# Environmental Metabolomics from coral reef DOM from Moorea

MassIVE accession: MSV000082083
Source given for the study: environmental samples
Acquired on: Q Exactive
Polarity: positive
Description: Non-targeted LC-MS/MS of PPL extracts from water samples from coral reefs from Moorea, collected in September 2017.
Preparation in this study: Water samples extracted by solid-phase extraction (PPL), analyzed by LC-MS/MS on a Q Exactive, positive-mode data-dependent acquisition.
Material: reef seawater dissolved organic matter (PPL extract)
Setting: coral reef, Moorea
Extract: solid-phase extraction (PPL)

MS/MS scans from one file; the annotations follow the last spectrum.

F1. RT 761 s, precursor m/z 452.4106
strong (20-100%): 154.1228 [C9H16NO+], 186.1491 [C10H20NO2+]. weak (0-20%): 95.0856, 109.1013 [C8H13+], 119.0857, 136.1120, 137.0962, 411.2150.
F2. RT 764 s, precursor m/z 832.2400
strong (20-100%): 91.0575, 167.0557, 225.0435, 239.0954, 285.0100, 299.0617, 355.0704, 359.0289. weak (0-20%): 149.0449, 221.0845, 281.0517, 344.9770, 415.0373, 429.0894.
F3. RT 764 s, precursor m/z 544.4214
strong (20-100%): 99.0805 [C6H11O+], 101.0599 [C5H9O2+], 119.0704 [C5H11O3+], 409.3316 [C25H45O4+], 527.3951 [C30H55O7+ (loss of NH3)]. weak (0-20%): 81.0701 [C6H9+], 87.0442 [C4H7O2+], 97.1015 [C7H13+], 129.0911 [C7H13O2+], 131.0705 [C6H11O3+], 187.1335 [C10H19O3+], 199.1333 [C11H19O3+], 247.2428 [C18H31+], 265.2527 [C18H33O+].
F4. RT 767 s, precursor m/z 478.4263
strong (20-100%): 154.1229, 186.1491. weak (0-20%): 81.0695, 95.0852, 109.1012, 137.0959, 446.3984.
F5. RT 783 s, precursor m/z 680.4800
strong (20-100%): 383.1414 [C22H24O4P+], 439.2039 [C26H32O4P+], 495.2662 [C30H40O4P+], 551.3289 [C34H48O4P+], 607.3917 [C38H56O4P+ (loss of C4H11N)], 663.4547 [C42H64O4P+ (loss of NH3)]. weak (0-20%): 327.0781 [C18H16O4P+].
F6. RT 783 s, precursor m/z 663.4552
strong (20-100%): 327.0779, 383.1412 [C22H24O4P+], 439.2042 [C26H32O4P+], 495.2665 [C30H40O4P+], 551.3292 [C34H48O4P+], 607.3920 [C38H56O4P+ (loss of C4H8)]. weak (0-20%): 136.0620.
F7. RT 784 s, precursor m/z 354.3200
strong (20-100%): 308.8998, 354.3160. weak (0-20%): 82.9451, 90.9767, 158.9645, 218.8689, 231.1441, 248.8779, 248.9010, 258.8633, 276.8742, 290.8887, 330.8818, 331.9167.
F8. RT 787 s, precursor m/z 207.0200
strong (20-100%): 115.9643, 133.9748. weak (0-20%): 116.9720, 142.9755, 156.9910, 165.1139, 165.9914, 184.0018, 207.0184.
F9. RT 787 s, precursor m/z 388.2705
strong (20-100%): 113.0599 [C6H9O2+], 123.1170 [C9H15+], 151.1119 [C10H15O+], 169.1226 [C10H17O2+], 183.1382 [C11H19O2+], 233.1909, 251.2010 [C16H27O2+], 261.1852 [C17H25O2+], 279.1954 [C17H27O3+], 289.1797 [C18H25O3+ (loss of C2H13NO3)], 307.1888, 311.2216 [C18H31O4+ (loss of C2H7NO2)], 321.2063 [C19H29O4+ (loss of CH9NO2)], 339.2175 [C19H31O5+ (loss of CH7NO)].
F10. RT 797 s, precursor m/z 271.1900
strong (20-100%): 83.0858 [C6H11+], 113.0598 [C6H9O2+], 135.1169 [C10H15+], 137.1326 [C10H17+], 143.1069 [C8H15O2+], 175.1485 [C13H19+ (loss of C2H8O4)], 193.1589 [C13H21O+ (loss of C2H6O3)], 221.1539 [C14H21O2+ (loss of CH6O2)]. weak (0-20%): 109.1011 [C8H13+], 137.0963 [C9H13O+], 151.1118 [C10H15O+], 211.1693 [C13H23O2+ (loss of C2H4O2)], 239.1645 [C14H23O3+ (loss of CH4O)], 257.1748 [C14H25O4+ (loss of CH2)].
F11. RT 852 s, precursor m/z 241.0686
strong (20-100%): 107.0855, 135.0806, 159.0655 [C7H11O4+ (loss of C2H3NaO2)], 181.0474 [C7H10NaO4+ (loss of C2H4O2)], 241.0684 [C9H14NaO6+ (precursor)]. weak (0-20%): 84.9599, 95.0856 [C7H11+], 111.0803 [C7H11O+], 121.1016, 167.0705 [C9H11O3+ (loss of H3NaO3)], 181.0860, 195.1012, 209.0595, 223.1324.

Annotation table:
F1 (452.4106): Composition C28H54NO3+; not identified further.
F2 (832.2400): Not annotated.
F3 (544.4214): Likely formula C30H54O7 ([M+NH4]+, ion C30H58NO7+).
F4 (478.4263): Not annotated.
F5 (680.4800): [M+NH4]+ of C42H63O4P: Tris(2,4-di-tert-butylphenyl)phosphate, CC(C)(C)c1ccc(OP(=O)(Oc2ccc(C(C)(C)C)cc2C(C)(C)C)Oc2ccc(C(C)(C)C)cc2C(C)(C)C)c(C(C)(C)C)c1, or an isomer much like it. Likely class: Organic phosphoric acids and derivatives.
Ranked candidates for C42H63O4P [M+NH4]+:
  Tris(2,4-di-tert-butylphenyl)phosphate, CC(C)(C)c1ccc(OP(=O)(Oc2ccc(C(C)(C)C)cc2C(C)(C)C)Oc2ccc(C(C)(C)C)cc2C(C)(C)C)c(C(C)(C)C)c1 0.42
  something else 0.58
F6 (663.4552): Level 2: Tris(2,4-di-tert-butylphenyl)phosphate | C42H63O4P | [M+H]+ | CC(C)(C)c1ccc(OP(=O)(Oc2ccc(C(C)(C)C)cc2C(C)(C)C)Oc2ccc(C(C)(C)C)cc2C(C)(C)C)c(C(C)(C)C)c1. (Organic phosphoric acids and derivatives) Possibly an in-source product of F5.
F7 (354.3200): No confident match or formula.
F8 (207.0200): Unknown.
F9 (388.2705): Likely formula C20H34O6 ([M+NH4]+, ion C20H38NO6+).
F10 (271.1900): Composition C15H27O4+; not identified further.
F11 (241.0686): Composition C9H14NaO6+; not identified further.
Ranked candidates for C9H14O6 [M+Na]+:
  triacetin, CC(=O)OCC(COC(C)=O)OC(C)=O 0.32
  3-acetyloxy-2-(acetyloxymethyl)-2-methylpropanoic acid, CC(=O)OCC(C)(COC(C)=O)C(=O)O 0.03
  Trimethyl 1,2,3-propanetricarboxylate, COC(=O)CC(CC(=O)OC)C(=O)OC 0.03
  something else 0.62
